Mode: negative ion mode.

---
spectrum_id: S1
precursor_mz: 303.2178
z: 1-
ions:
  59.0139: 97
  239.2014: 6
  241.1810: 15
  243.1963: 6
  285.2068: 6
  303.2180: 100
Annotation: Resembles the [M-H]- spectrum of 3,15-dihydroxyhexadecanoic acid (CC(O)CCCCCCCCCCCC(O)CC(=O)O, m/z 287.2228); the precursor differs by +O. So [M-H]- of C16H32O5. Suggests an extra oxygen (hydroxylated or oxidized form). Collision energy 27.5.
Peak formulas, by exact mass: 303.2180: C16H31O5- precursor; 285.2068: C16H29O4- (H2O lost); 243.1963: C14H27O3- (C2H4O2 lost); 241.1810: C14H25O3- (C2H6O2 lost); 239.2014: C15H27O2- (CH2O2 + H2O lost); 59.0139: C2H3O2-

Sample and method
Source given for the study: Taxus wallichiana var. chinensis
Instrument: Q Exactive
Title: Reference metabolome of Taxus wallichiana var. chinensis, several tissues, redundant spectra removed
